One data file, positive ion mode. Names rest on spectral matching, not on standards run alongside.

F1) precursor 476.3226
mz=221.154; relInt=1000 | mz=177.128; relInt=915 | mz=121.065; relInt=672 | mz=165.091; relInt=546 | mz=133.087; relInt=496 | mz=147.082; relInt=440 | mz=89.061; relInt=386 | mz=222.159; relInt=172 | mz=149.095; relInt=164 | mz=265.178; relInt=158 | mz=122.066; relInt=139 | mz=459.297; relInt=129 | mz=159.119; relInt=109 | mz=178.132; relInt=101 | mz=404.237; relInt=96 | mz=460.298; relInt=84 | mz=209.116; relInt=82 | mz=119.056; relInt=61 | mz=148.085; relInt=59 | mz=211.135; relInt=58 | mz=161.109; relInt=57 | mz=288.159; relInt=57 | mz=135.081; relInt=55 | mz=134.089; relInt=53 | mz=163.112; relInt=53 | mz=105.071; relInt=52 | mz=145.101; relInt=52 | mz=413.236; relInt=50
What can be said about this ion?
Likely formula C24H42O8 ([M+NH4]+, ion C24H46NO8+). tR 5.5 min.
Candidates for C24H42O8 [M+NH4]+, with the chance of each: 0.20 CC(C)(C)c1ccc(OCCOCCOCCOCCOCCOCCOCCO)cc1 (in silico) | 0.80 something else
Assigned peaks: m/z 89.061 C4H9O2+ | m/z 121.065 C8H9O+ | m/z 133.087 C6H13O3+ | m/z 135.081 C9H11O+ | m/z 145.101 C11H13+ | m/z 147.082 C10H11O+ | m/z 163.112 C11H15O+ | m/z 165.091 C10H13O2+ | m/z 177.128 C12H17O+ | m/z 221.154 C14H21O2+ | m/z 459.297 C24H43O8+ loss of NH3

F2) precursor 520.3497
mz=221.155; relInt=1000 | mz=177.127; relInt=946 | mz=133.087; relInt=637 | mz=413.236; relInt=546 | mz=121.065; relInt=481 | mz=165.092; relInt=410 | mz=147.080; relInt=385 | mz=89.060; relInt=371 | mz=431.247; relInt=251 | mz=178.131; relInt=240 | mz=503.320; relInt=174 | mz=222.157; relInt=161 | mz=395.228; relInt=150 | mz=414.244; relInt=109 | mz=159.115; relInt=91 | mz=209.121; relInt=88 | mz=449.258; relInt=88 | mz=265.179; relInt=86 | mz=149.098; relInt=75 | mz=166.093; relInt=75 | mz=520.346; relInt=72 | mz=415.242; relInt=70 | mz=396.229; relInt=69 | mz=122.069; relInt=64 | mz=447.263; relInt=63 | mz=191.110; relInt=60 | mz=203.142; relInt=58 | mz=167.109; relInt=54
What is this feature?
Likely formula C26H46O9 ([M+NH4]+, ion C26H50NO9+). tR 5.5 min.
Candidates for C26H46O9 [M+NH4]+, with the chance of each: 0.13 CC(C)(C)c1ccc(OCCOCCOCCOCCOCCOCCOCCOCCO)cc1 (in silico) | 0.87 something else
Assigned peaks: m/z 89.060 C4H9O2+ | m/z 121.065 C8H9O+ | m/z 133.087 C6H13O3+ | m/z 147.080 C10H11O+ | m/z 165.092 C10H13O2+ | m/z 177.127 C12H17O+ | m/z 221.155 C14H21O2+ | m/z 395.228 C18H35O9+ | m/z 520.346 C26H50NO9+ (precursor)

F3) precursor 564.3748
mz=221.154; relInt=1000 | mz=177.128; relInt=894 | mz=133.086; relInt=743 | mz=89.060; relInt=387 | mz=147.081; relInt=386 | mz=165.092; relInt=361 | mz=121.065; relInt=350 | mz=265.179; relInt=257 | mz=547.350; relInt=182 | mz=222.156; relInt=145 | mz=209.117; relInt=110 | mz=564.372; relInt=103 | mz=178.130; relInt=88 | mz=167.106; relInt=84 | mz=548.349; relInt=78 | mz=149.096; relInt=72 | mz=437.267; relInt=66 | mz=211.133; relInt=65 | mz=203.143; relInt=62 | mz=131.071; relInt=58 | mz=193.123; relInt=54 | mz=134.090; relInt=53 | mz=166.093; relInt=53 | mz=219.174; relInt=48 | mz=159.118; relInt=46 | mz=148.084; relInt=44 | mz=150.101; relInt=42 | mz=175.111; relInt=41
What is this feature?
Likely formula C28H50O10 ([M+NH4]+, ion C28H54NO10+). tR 5.6 min.
Candidates for C28H50O10 [M+NH4]+, with the chance of each: 0.19 CC(C)(C)c1ccc(OCCOCCOCCOCCOCCOCCOCCOCCOCCO)cc1 (in silico) | 0.81 something else
Assigned peaks: m/z 89.060 C4H9O2+ | m/z 121.065 C8H9O+ | m/z 131.071 C6H11O3+ | m/z 133.086 C6H13O3+ | m/z 147.081 C10H11O+ | m/z 149.096 C10H13O+ | m/z 165.092 C10H13O2+ | m/z 167.106 C10H15O2+ | m/z 175.111 C12H15O+ | m/z 177.128 C12H17O+ | m/z 193.123 C12H17O2+ | m/z 203.143 C14H19O+ | m/z 209.117 C12H17O3+ | m/z 211.133 C12H19O3+ | m/z 219.174 C15H23O+ | m/z 221.154 C14H21O2+ | m/z 265.179 C16H25O3+ | m/z 547.350 C28H51O10+ loss of NH3 | m/z 564.372 C28H54NO10+ (precursor)

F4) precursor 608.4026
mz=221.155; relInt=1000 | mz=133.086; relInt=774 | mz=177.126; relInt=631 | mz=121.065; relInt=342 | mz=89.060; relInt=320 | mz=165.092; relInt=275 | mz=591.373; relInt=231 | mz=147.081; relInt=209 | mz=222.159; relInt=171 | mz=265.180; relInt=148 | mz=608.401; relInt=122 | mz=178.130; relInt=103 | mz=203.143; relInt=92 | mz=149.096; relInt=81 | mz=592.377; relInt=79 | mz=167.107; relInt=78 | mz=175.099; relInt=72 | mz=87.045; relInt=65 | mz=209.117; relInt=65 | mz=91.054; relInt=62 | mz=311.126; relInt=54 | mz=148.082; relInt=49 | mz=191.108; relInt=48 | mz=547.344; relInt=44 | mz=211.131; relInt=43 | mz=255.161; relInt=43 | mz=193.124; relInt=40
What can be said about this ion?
Likely formula C30H54O11 ([M+NH4]+, ion C30H58NO11+). tR 5.6 min.
Candidates for C30H54O11 [M+NH4]+, with the chance of each: 0.20 CC(C)(C)c1ccc(OCCOCCOCCOCCOCCOCCOCCOCCOCCOCCO)cc1 (in silico) | 0.06 CCCCc1ccc(OCCOCCOCCOCCOCCOCCOCCOCCOCCOCCO)cc1 | 0.74 something else
Assigned peaks: m/z 87.045 C4H7O2+ | m/z 89.060 C4H9O2+ | m/z 91.054 C7H7+ | m/z 121.065 C8H9O+ | m/z 133.086 C6H13O3+ | m/z 147.081 C10H11O+ | m/z 149.096 C10H13O+ | m/z 165.092 C10H13O2+ | m/z 167.107 C10H15O2+ | m/z 203.143 C14H19O+ | m/z 209.117 C12H17O3+ | m/z 221.155 C14H21O2+ | m/z 255.161 C14H23O4+ | m/z 265.180 C16H25O3+ | m/z 591.373 C30H55O11+ loss of NH3 | m/z 608.401 C30H58NO11+ (precursor)

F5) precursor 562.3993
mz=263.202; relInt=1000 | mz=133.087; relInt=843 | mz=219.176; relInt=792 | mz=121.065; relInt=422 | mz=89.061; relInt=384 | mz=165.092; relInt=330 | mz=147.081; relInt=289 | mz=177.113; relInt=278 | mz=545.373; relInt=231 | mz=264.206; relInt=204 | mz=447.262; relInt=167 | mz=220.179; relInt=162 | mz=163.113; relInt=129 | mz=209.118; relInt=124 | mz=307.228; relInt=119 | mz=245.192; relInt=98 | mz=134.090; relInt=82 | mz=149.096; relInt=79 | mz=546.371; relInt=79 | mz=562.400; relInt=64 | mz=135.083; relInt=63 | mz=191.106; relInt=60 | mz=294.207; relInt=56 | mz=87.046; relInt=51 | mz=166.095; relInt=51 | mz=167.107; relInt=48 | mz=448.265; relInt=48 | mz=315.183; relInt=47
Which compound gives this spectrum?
Likely formula C29H52O9 ([M+NH4]+, ion C29H56NO9+). tR 6.4 min.
Assigned peaks: m/z 89.061 C4H9O2+ | m/z 121.065 C8H9O+ | m/z 133.087 C6H13O3+ | m/z 147.081 C10H11O+ | m/z 149.096 C10H13O+ | m/z 163.113 C11H15O+ | m/z 165.092 C10H13O2+ | m/z 167.107 C10H15O2+ | m/z 177.113 C8H17O4+ | m/z 191.106 C12H15O2+ | m/z 209.118 C12H17O3+ | m/z 263.202 C17H27O2+ | m/z 294.207 C17H28NO3+ | m/z 307.228 C19H31O3+ | m/z 562.400 C29H56NO9+ (precursor)

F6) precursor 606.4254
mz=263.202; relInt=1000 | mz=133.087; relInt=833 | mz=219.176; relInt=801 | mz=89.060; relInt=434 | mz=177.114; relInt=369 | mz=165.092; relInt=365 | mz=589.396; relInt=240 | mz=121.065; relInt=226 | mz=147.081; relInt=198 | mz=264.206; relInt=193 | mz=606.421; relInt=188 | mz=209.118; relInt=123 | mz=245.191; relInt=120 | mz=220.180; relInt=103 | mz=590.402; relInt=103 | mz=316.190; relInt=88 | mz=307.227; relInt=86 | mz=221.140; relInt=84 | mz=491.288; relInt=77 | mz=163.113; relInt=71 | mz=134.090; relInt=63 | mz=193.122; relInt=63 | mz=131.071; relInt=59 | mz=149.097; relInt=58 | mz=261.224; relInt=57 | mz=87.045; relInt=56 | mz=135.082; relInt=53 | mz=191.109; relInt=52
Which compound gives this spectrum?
Likely formula C31H56O10 ([M+NH4]+, ion C31H60NO10+). tR 6.4 min.
Candidates for C31H56O10 [M+NH4]+, with the chance of each: 0.11 CCCCCCCc1ccc(OCCOCCOCCOCCOCCOCCOCCOCCOCCO)cc1 (in silico) | 0.06 CC(C)CC(C)(C)c1ccc(OCCOCCOCCOCCOCCOCCOCCOCCOCCO)cc1 (in silico) | 0.83 something else
Assigned peaks: m/z 87.045 C4H7O2+ | m/z 89.060 C4H9O2+ | m/z 121.065 C8H9O+ | m/z 131.071 C6H11O3+ | m/z 133.087 C6H13O3+ | m/z 135.082 C9H11O+ | m/z 147.081 C10H11O+ | m/z 149.097 C10H13O+ | m/z 163.113 C11H15O+ | m/z 165.092 C10H13O2+ | m/z 209.118 C12H17O3+ | m/z 219.176 C15H23O+ | m/z 221.140 C10H21O5+ | m/z 245.191 C17H25O+ | m/z 263.202 C17H27O2+ | m/z 307.227 C19H31O3+ | m/z 316.190 C19H26NO3+ | m/z 491.288 C24H43O10+ | m/z 589.396 C31H57O10+ loss of NH3 | m/z 606.421 C31H60NO10+ (precursor)

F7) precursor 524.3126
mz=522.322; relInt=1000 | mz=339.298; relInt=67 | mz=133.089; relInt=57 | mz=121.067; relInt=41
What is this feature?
Unassigned. tR 6.5 min.

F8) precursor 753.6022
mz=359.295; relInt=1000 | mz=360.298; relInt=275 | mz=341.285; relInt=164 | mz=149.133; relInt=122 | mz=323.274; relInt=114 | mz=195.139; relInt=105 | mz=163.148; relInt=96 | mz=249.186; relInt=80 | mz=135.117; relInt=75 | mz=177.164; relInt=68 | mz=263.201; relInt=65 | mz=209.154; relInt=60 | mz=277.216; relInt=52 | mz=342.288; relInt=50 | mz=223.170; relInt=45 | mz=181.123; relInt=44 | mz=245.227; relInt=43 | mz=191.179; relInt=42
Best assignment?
The ion is C48H81O6+. tR 6.8 min.
Assigned peaks: m/z 135.117 C10H15+ | m/z 149.133 C11H17+ | m/z 163.148 C12H19+ | m/z 177.164 C13H21+ | m/z 181.123 C11H17O2+ | m/z 191.179 C14H23+ | m/z 195.139 C12H19O2+ | m/z 209.154 C13H21O2+ | m/z 223.170 C14H23O2+ | m/z 245.227 C18H29+ | m/z 249.186 C16H25O2+ | m/z 263.201 C17H27O2+ | m/z 277.216 C18H29O2+ | m/z 323.274 C24H35+ | m/z 341.285 C24H37O+ | m/z 359.295 C24H39O2+

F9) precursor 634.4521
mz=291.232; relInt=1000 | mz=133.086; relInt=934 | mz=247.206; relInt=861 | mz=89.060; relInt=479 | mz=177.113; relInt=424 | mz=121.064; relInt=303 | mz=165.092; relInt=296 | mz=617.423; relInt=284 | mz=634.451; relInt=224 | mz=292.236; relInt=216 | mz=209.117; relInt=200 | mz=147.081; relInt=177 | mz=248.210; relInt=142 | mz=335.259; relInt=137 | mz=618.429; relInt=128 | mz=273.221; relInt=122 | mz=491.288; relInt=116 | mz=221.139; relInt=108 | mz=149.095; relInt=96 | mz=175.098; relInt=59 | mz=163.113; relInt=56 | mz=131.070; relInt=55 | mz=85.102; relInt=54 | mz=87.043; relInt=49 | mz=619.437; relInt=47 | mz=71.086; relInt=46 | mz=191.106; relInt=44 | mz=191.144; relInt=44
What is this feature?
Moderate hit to Nonoxynol-9, C(CCCC)CCCCc1ccc(OCCOCCOCCOCCOCCOCCOCCOCCOCCO)cc1; C33H60O10 as [M+NH4]+. The formula is firmer than the structure. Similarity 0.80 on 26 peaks. tR 7.0 min.
Assigned peaks: m/z 71.086 C5H11+ | m/z 85.102 C6H13+ | m/z 87.043 C4H7O2+ | m/z 89.060 C4H9O2+ | m/z 121.064 C8H9O+ | m/z 131.070 C6H11O3+ | m/z 133.086 C6H13O3+ | m/z 147.081 C10H11O+ | m/z 165.092 C10H13O2+ | m/z 175.098 C8H15O4+ | m/z 177.113 C8H17O4+ | m/z 191.106 C12H15O2+ | m/z 209.117 C12H17O3+ | m/z 221.139 C10H21O5+ | m/z 247.206 C17H27O+ | m/z 273.221 C19H29O+ | m/z 291.232 C19H31O2+ | m/z 335.259 C21H35O3+ | m/z 491.288 C24H43O10+ | m/z 634.451 C33H64NO10+ (precursor)

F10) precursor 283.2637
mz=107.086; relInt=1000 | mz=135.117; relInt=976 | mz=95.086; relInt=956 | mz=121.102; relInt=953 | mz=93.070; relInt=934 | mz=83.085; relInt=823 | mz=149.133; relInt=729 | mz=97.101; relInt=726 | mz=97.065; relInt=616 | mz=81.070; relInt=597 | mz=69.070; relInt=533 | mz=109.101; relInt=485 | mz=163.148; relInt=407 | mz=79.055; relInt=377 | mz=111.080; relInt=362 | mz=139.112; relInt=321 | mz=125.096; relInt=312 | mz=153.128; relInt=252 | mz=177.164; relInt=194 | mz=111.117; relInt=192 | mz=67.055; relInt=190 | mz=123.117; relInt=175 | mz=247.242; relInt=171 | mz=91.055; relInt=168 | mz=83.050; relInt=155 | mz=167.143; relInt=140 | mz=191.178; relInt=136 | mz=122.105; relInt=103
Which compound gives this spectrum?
The ion is C18H35O2+. tR 7.0 min.
Assigned peaks: m/z 67.055 C5H7+ | m/z 69.070 C5H9+ | m/z 79.055 C6H7+ | m/z 81.070 C6H9+ | m/z 83.050 C5H7O+ | m/z 83.085 C6H11+ | m/z 91.055 C7H7+ | m/z 93.070 C7H9+ | m/z 95.086 C7H11+ | m/z 97.065 C6H9O+ | m/z 97.101 C7H13+ | m/z 107.086 C8H11+ | m/z 109.101 C8H13+ | m/z 111.080 C7H11O+ | m/z 111.117 C8H15+ | m/z 121.102 C9H13+ | m/z 123.117 C9H15+ | m/z 125.096 C8H13O+ | m/z 135.117 C10H15+ | m/z 139.112 C9H15O+ | m/z 149.133 C11H17+ | m/z 153.128 C10H17O+ | m/z 167.143 C11H19O+ | m/z 247.242 C18H31+ loss of 2 H2O

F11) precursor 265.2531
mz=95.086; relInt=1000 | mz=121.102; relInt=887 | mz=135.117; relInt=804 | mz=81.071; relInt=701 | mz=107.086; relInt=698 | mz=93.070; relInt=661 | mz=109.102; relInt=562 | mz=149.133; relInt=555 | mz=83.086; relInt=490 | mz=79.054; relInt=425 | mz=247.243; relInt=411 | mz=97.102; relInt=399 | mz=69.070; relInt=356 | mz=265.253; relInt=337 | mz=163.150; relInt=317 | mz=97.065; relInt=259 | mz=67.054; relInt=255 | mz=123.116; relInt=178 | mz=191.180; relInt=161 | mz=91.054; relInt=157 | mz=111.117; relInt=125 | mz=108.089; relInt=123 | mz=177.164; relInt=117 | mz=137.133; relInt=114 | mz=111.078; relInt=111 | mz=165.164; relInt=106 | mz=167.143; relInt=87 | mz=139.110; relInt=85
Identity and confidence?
The ion is C18H33O+. tR 7.0 min.
Assigned peaks: m/z 67.054 C5H7+ | m/z 69.070 C5H9+ | m/z 79.054 C6H7+ | m/z 81.071 C6H9+ | m/z 83.086 C6H11+ | m/z 91.054 C7H7+ | m/z 93.070 C7H9+ | m/z 95.086 C7H11+ | m/z 97.065 C6H9O+ | m/z 97.102 C7H13+ | m/z 107.086 C8H11+ | m/z 109.102 C8H13+ | m/z 111.117 C8H15+ | m/z 121.102 C9H13+ | m/z 135.117 C10H15+ | m/z 137.133 C10H17+ | m/z 149.133 C11H17+ | m/z 165.164 C12H21+ | m/z 167.143 C11H19O+ loss of C7H14 | m/z 177.164 C13H21+ loss of C5H12O | m/z 191.180 C14H23+ loss of C4H10O | m/z 247.243 C18H31+ loss of H2O | m/z 265.253 C18H33O+ (precursor)

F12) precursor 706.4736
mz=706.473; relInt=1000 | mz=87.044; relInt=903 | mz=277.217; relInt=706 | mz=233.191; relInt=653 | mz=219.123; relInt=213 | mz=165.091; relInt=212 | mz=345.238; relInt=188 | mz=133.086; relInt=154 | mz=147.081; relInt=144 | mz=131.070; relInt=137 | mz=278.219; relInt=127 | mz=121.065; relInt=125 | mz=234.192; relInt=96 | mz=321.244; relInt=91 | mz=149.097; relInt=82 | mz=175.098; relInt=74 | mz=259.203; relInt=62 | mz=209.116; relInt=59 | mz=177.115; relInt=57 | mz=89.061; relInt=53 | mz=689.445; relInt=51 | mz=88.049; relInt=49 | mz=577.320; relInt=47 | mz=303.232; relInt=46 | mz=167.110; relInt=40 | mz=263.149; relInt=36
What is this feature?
Likely formula C36H64O12 ([M+NH4]+, ion C36H68NO12+). tR 7.1 min.
Candidates for C36H64O12 [M+NH4]+, with the chance of each: 0.20 CCCCCCCCc1ccc(OCCOCCOCCOCCOCCOCCOCCOCCOCCOCCOC(C)=O)cc1 | 0.13 CC(=O)OCCOCCOCCOCCOCCOCCOCCOCCOCCOCCOc1ccc(C(C)(C)CC(C)(C)C)cc1 (in silico) | 0.67 something else
Assigned peaks: m/z 87.044 C4H7O2+ | m/z 89.061 C4H9O2+ | m/z 121.065 C8H9O+ | m/z 131.070 C6H11O3+ | m/z 133.086 C6H13O3+ | m/z 147.081 C10H11O+ | m/z 149.097 C10H13O+ | m/z 165.091 C10H13O2+ | m/z 219.123 C10H19O5+ | m/z 233.191 C16H25O+ | m/z 263.149 C12H23O6+ | m/z 277.217 C18H29O2+ | m/z 303.232 C20H31O2+ | m/z 321.244 C20H33O3+ | m/z 706.473 C36H68NO12+ (precursor)

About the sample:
Species: Homo sapiens
Acquired on: maXis
Preparation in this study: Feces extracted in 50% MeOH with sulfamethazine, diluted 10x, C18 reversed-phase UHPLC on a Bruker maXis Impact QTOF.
Extract: 50% methanol
Treatment: with buffer
Method: C18 RP-UHPLC, Bruker maXis Impact
Clinical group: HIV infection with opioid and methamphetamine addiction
Material: feces
Dataset: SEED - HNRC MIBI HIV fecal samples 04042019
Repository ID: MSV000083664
